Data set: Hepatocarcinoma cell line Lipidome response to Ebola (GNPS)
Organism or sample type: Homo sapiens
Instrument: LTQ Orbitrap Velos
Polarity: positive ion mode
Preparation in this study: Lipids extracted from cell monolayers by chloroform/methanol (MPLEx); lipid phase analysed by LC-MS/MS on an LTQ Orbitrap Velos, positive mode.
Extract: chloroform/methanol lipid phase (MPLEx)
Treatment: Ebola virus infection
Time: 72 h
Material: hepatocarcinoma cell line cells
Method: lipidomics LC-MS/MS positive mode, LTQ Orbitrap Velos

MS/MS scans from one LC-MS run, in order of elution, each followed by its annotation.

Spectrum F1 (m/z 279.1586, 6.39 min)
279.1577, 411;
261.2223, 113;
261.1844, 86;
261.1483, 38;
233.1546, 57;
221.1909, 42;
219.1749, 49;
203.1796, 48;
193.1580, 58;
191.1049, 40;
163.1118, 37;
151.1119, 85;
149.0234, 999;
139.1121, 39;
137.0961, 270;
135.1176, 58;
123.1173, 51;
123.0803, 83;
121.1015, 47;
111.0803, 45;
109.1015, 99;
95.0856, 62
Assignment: C16H23O4+; most likely C16H22O4 as [M+H]+. No structure assigned. Likely class: Benzene and substituted derivatives. Estimated probability 0.97.
Candidates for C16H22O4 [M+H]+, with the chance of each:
Dibutyl phthalate, CCCCOC(=O)c1ccccc1C(=O)OCCCC (0.30)
Diisobutyl phthalate, CC(C)COC(=O)c1ccccc1C(=O)OCC(C)C (0.07)
MEHP, CCCCC(CC)COC(=O)c1ccccc1C(=O)O (0.06)
Octyl hydrogen phthalate, CCCCCCCCOC(=O)c1ccccc1C(=O)O (0.05)
other (0.52)
Peak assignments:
95.0856: C7H11+
109.1015: C8H13+
111.0803: C7H11O+
121.1015: C9H13+
123.0803: C8H11O+
123.1173: C9H15+
135.1176: C10H15+
137.0961: C9H13O+
149.0234: C8H5O3+
151.1119: C10H15O+
193.1580: C13H21O+
233.1546: C15H21O2+
279.1577: precursor

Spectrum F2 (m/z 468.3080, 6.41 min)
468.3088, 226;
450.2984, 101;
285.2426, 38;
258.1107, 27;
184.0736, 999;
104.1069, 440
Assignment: [M+H]+ of LPC 14:0, C22H46NO7P (rule-based lipid annotation). Branching and the place of the chain on the backbone are not determined.
Peak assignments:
104.1069: C5H14NO+
184.0736: C5H15NO4P+
450.2984: C22H45NO6P+
468.3088: precursor

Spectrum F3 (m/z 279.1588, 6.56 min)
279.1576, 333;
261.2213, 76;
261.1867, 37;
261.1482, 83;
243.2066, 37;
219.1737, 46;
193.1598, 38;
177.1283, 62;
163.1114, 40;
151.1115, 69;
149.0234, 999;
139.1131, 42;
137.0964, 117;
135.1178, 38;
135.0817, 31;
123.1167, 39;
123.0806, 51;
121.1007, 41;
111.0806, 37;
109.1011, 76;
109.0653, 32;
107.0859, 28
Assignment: C16H23O4+; most likely C16H22O4 as [M+H]+. No structure assigned. Likely class: Benzene and substituted derivatives. Estimated probability 0.96.
Candidates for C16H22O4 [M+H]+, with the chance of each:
Dibutyl phthalate, CCCCOC(=O)c1ccccc1C(=O)OCCCC (0.30)
Diisobutyl phthalate, CC(C)COC(=O)c1ccccc1C(=O)OCC(C)C (0.07)
MEHP, CCCCC(CC)COC(=O)c1ccccc1C(=O)O (0.06)
Octyl hydrogen phthalate, CCCCCCCCOC(=O)c1ccccc1C(=O)O (0.05)
other (0.52)
Peak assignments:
109.1011: C8H13+
121.1007: C9H13+
123.0806: C8H11O+
137.0964: C9H13O+
149.0234: C8H5O3+
151.1115: C10H15O+
177.1283: C12H17O+
261.1482: C16H21O3+
279.1576: precursor

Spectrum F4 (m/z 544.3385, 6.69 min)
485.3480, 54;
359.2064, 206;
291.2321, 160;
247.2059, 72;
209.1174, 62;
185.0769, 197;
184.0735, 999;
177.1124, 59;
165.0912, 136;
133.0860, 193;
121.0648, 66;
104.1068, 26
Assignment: Level 3: LPC 20:4 | C28H50NO7P | [M+H]+.
Peak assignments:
121.0648: C8H9O+
165.0912: C10H13O2+
184.0735: C5H15NO4P+
209.1174: C12H17O3+
247.2059: C17H27O+
291.2321: C19H31O2+

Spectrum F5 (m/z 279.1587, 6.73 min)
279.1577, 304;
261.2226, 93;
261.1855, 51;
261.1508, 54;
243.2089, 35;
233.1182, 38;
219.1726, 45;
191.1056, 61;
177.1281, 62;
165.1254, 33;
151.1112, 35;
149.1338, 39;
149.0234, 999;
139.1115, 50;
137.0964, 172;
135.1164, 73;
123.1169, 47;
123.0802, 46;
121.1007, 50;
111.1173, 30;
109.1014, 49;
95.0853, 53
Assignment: C16H23O4+; most likely C16H22O4 as [M+H]+. No structure assigned. Likely class: Benzene and substituted derivatives. Estimated probability 0.96.
Candidates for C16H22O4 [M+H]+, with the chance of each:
Dibutyl phthalate, CCCCOC(=O)c1ccccc1C(=O)OCCCC (0.30)
Diisobutyl phthalate, CC(C)COC(=O)c1ccccc1C(=O)OCC(C)C (0.07)
MEHP, CCCCC(CC)COC(=O)c1ccccc1C(=O)O (0.06)
Octyl hydrogen phthalate, CCCCCCCCOC(=O)c1ccccc1C(=O)O (0.05)
other (0.52)
Peak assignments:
95.0853: C7H11+
109.1014: C8H13+
121.1007: C9H13+
123.0802: C8H11O+
123.1169: C9H15+
135.1164: C10H15+
137.0964: C9H13O+
139.1115: C9H15O+
149.0234: C8H5O3+
177.1281: C12H17O+
279.1577: precursor

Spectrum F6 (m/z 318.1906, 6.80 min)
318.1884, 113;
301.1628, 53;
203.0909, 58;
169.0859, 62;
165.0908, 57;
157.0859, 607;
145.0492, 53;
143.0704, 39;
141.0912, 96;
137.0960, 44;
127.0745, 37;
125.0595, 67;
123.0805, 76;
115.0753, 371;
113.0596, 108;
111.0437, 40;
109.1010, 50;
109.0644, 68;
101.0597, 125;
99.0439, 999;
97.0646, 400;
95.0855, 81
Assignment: Ion formula C15H28NO6+; adduct and structure open. Estimated probability 0.99.
Peak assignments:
95.0855: C7H11+
97.0646: C6H9O+
99.0439: C5H7O2+
101.0597: C5H9O2+
109.0644: C7H9O+
109.1010: C8H13+
113.0596: C6H9O2+
115.0753: C6H11O2+
123.0805: C8H11O+
125.0595: C7H9O2+
137.0960: C9H13O+
141.0912: C8H13O2+
145.0492: C6H9O4+
157.0859: C8H13O3+
165.0908: C10H13O2+
169.0859: C9H13O3+
203.0909: C9H15O5+
318.1884: precursor

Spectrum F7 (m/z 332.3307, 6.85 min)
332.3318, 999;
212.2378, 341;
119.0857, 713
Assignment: Ion formula C23H42N+; adduct and structure open. Likely class: Benzene and substituted derivatives. Estimated probability 1.00.
Peak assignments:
119.0857: C9H11+
212.2378: C14H30N+
332.3318: precursor

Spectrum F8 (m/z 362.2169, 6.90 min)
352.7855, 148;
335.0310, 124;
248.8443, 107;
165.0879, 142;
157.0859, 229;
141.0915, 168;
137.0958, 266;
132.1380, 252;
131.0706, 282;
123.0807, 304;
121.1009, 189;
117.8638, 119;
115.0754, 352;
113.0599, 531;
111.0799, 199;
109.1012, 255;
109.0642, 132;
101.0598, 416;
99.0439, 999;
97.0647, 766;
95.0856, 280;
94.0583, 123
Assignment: Ion formula C17H32NO7+; adduct and structure open. Estimated probability 0.97.
Peak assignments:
95.0856: C7H11+
97.0647: C6H9O+
99.0439: C5H7O2+
101.0598: C5H9O2+
109.0642: C7H9O+
109.1012: C8H13+
111.0799: C7H11O+
113.0599: C6H9O2+
115.0754: C6H11O2+
121.1009: C9H13+
123.0807: C8H11O+
131.0706: C6H11O3+
137.0958: C9H13O+
141.0915: C8H13O2+
157.0859: C8H13O3+
